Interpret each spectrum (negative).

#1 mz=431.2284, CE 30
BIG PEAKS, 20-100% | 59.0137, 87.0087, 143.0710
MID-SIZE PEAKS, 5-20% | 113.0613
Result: The ion is C21H35O9-. RT = 7.1 min.
Fragment ions: 143.0710: C7H11O3-; 113.0613: C6H9O2-; 87.0087: C3H3O3-; 59.0137: C2H3O2-

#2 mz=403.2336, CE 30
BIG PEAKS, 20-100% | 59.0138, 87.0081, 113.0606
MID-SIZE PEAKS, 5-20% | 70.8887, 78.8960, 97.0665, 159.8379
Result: The ion is C20H35O8-. RT = 7.1 min.
Fragment ions: 113.0606: C6H9O2-; 97.0665: C6H9O-; 87.0081: C3H3O3-; 59.0138: C2H3O2-

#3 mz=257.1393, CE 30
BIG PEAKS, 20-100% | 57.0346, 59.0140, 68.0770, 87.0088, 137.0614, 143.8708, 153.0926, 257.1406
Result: The ion is C13H21O5-. RT = 7.1 min.
Fragment ions: 257.1406: precursor; 153.0926: C9H13O2-; 137.0614: C8H9O2-; 87.0088: C3H3O3-; 59.0140: C2H3O2-; 57.0346: C3H5O-

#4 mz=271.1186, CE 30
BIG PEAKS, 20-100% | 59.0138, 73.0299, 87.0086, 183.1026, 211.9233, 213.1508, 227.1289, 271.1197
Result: The ion is C13H19O6-. RT = 7.1 min.
Fragment ions: 271.1197: precursor; 227.1289: C12H19O4- (loss of CO2); 183.1026: C10H15O3- (loss of C3H4O3); 87.0086: C3H3O3-; 73.0299: C3H5O2-; 59.0138: C2H3O2-

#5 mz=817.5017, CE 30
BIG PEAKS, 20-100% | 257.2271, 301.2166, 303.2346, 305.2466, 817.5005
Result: Likely formula C46H75O10P ([M-H]-, ion C46H74O10P-). Likely class: Glycerophospholipids. RT = 7.1 min.
Fragment ions: 817.5005: precursor; 301.2166: C20H29O2-; 257.2271: C19H29-

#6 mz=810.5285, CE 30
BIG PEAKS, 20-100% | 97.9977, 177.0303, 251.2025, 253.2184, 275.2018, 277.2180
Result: The ion is C44H77NO10P-. Likely class: Glycerophospholipids. RT = 7.1 min.
Fragment ions: 277.2180: C18H29O2-; 275.2018: C18H27O2-; 253.2184: C16H29O2-; 251.2025: C16H27O2-

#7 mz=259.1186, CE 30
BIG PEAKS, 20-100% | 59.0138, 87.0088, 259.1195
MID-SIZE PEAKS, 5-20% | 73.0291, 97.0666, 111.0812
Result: The ion is C12H19O6-. RT = 7.1 min.
Fragment ions: 259.1195: precursor; 111.0812: C7H11O-; 97.0666: C6H9O-; 87.0088: C3H3O3-; 73.0291: C3H5O2-; 59.0138: C2H3O2-

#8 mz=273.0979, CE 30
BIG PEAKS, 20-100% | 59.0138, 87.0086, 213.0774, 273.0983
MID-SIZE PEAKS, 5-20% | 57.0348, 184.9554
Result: The ion is C12H17O7-. RT = 7.1 min.
Fragment ions: 273.0983: precursor; 213.0774: C10H13O5- (loss of C2H4O2); 87.0086: C3H3O3-; 59.0138: C2H3O2-; 57.0348: C3H5O-

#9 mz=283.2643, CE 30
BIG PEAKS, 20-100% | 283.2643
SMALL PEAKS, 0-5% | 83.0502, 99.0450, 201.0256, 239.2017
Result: The ion is C18H35O2-. May be an in-source fragment. RT = 7.1 min.
Fragment ions: 283.2643: precursor; 239.2017: C15H27O2- (loss of C3H8); 99.0450: C5H7O2-; 83.0502: C5H7O-

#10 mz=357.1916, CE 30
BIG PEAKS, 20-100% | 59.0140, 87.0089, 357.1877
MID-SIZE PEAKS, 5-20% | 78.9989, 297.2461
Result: The ion is C18H29O7-. RT = 7.1 min.
Fragment ions: 357.1877: precursor; 87.0089: C3H3O3-; 59.0140: C2H3O2-

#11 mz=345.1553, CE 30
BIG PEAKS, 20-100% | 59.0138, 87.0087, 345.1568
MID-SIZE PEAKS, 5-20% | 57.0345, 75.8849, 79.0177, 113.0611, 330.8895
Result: The ion is C16H25O8-. RT = 7.1 min.
Fragment ions: 345.1568: precursor; 113.0611: C6H9O2-; 87.0087: C3H3O3-; 59.0138: C2H3O2-; 57.0345: C3H5O-

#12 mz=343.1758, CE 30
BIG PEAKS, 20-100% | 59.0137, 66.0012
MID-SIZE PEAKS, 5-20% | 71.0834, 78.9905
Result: The ion is C17H27O7-. RT = 7.1 min.
Fragment ions: 59.0137: C2H3O2-

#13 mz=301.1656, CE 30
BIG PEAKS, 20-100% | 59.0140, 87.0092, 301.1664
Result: The ion is C15H25O6-. RT = 7.1 min.
Fragment ions: 301.1664: precursor; 87.0092: C3H3O3-; 59.0140: C2H3O2-

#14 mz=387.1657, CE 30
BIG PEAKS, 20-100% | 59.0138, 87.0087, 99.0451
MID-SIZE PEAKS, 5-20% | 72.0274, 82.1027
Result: The ion is C18H27O9-. RT = 7.1 min.
Fragment ions: 99.0451: C5H7O2-; 87.0087: C3H3O3-; 59.0138: C2H3O2-

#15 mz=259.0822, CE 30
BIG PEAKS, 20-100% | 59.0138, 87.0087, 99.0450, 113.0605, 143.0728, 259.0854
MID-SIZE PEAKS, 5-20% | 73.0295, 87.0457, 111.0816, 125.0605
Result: The ion is C11H15O7-. RT = 7.1 min.
Fragment ions: 259.0854: precursor; 125.0605: C7H9O2-; 113.0605: C6H9O2-; 111.0816: C7H11O-; 99.0450: C5H7O2-; 87.0457: C4H7O2-; 87.0087: C3H3O3-; 73.0295: C3H5O2-; 59.0138: C2H3O2-

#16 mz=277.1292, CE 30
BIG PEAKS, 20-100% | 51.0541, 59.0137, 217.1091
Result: The ion is C12H21O7-. RT = 7.1 min.
Fragment ions: 217.1091: C10H17O5- (loss of C2H4O2); 59.0137: C2H3O2-

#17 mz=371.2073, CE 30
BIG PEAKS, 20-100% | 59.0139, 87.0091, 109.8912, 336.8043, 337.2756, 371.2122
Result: The ion is C19H31O7-. RT = 7.1 min.
Fragment ions: 87.0091: C3H3O3-; 59.0139: C2H3O2-

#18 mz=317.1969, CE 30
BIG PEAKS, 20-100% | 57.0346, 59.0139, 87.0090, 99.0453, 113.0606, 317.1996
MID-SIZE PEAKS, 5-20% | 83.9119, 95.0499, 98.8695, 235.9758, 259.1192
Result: The ion is C16H29O6-. RT = 7.1 min.
Fragment ions: 317.1996: precursor; 259.1192: C12H19O6- (loss of C4H10); 113.0606: C6H9O2-; 99.0453: C5H7O2-; 95.0499: C6H7O-; 87.0090: C3H3O3-; 59.0139: C2H3O2-; 57.0346: C3H5O-

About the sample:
Source: Caenorhabditis elegans
Mass spectrometer: Thermo Orbitrap ID-X Tribrid
Sample: genotype: osm-8(dr170) mutant; method: negative mode lipidomics, C18; time: day 1 adult; medium: NGM plates with OP50, 51 mM NaCl; material: whole worms (day 1 adults); chromatography: Reversed phase; Thermo Accucore Vanquish C18+ UHPLC (100 x 2.1mm, 1.5um)
Study: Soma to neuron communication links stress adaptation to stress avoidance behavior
